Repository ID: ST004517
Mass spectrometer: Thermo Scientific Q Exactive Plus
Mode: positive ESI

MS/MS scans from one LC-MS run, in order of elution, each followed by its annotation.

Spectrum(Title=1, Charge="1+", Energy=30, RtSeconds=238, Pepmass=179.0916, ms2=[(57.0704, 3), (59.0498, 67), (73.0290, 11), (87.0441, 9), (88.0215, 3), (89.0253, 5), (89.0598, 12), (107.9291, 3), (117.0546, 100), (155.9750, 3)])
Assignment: Likely formula C7H14O5 ([M+H]+, ion C7H15O5+). Confidence 0.98.
Possible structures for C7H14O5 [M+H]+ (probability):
  2-(2-hydroxyethoxy)ethyl 2-methoxyacetate, COCC(=O)OCCOCCO 0.07
  methyl 2-[2-(2-hydroxyethoxy)ethoxy]acetate, COC(=O)COCCOCCO 0.06
  other 0.87
Peak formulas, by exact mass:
  59.0498 = C3H7O+
  73.0290 = C3H5O2+
  87.0441 = C4H7O2+ (loss of C3H8O3)
  89.0598 = C4H9O2+ (loss of C3H6O3)
  117.0546 = C5H9O3+ (loss of C2H6O2)

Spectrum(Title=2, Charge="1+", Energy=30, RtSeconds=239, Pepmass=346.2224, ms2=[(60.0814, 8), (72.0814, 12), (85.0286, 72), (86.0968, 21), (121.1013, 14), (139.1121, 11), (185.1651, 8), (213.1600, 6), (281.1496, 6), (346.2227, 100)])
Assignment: Lipid: CAR 10:1;O2 (C17H31NO6, [M+H]+).
Peak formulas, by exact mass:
  60.0814 = C3H10N+
  72.0814 = C4H10N+
  85.0286 = C4H5O2+
  86.0968 = C5H12N+
  121.1013 = C9H13+
  139.1121 = C9H15O+
  346.2227 = C17H32NO6+ precursor

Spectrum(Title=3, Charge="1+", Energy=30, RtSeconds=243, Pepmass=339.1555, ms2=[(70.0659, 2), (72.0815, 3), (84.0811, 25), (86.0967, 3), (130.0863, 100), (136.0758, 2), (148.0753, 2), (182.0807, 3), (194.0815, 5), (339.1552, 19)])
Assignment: Composition C16H23N2O6+; not identified further. Class: Carboxylic acids and derivatives. Confidence 0.98.
Peak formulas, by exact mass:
  84.0811 = C5H10N+
  130.0863 = C6H12NO2+
  194.0815 = C10H12NO3+
  339.1552 = C16H23N2O6+ precursor

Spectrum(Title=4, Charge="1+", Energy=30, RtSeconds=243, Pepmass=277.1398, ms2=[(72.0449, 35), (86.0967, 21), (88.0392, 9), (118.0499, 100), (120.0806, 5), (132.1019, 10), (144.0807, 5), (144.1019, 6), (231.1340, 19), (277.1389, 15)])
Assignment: Likely formula C11H20N2O6 ([M+H]+, ion C11H21N2O6+). Class: Carboxylic acids and derivatives. Confidence 1.00.
Peak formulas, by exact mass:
  72.0449 = C3H6NO+
  86.0967 = C5H12N+
  88.0392 = C3H6NO2+
  118.0499 = C4H8NO3+
  120.0806 = C8H10N+
  132.1019 = C6H14NO2+
  144.0807 = C10H10N+
  144.1019 = C7H14NO2+
  231.1340 = C10H19N2O4+ (loss of CH2O2)
  277.1389 = C11H21N2O6+ precursor

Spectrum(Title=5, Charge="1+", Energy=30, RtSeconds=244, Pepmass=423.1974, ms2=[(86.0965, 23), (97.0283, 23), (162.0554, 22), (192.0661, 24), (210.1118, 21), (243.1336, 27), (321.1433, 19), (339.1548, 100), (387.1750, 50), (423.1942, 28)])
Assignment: Likely formula C17H30N2O10 ([M+H]+, ion C17H31N2O10+). Class: Carboxylic acids and derivatives. Confidence 0.81.
Peak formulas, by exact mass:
  86.0965 = C5H12N+
  97.0283 = C5H5O2+
  162.0554 = C9H8NO2+
  192.0661 = C10H10NO3+
  210.1118 = C11H16NO3+
  243.1336 = C11H19N2O4+
  321.1433 = C16H21N2O5+
  339.1548 = C16H23N2O6+ (loss of CH8O4)
  387.1750 = C17H27N2O8+ (loss of 2 H2O)
  423.1942 = C17H31N2O10+ precursor
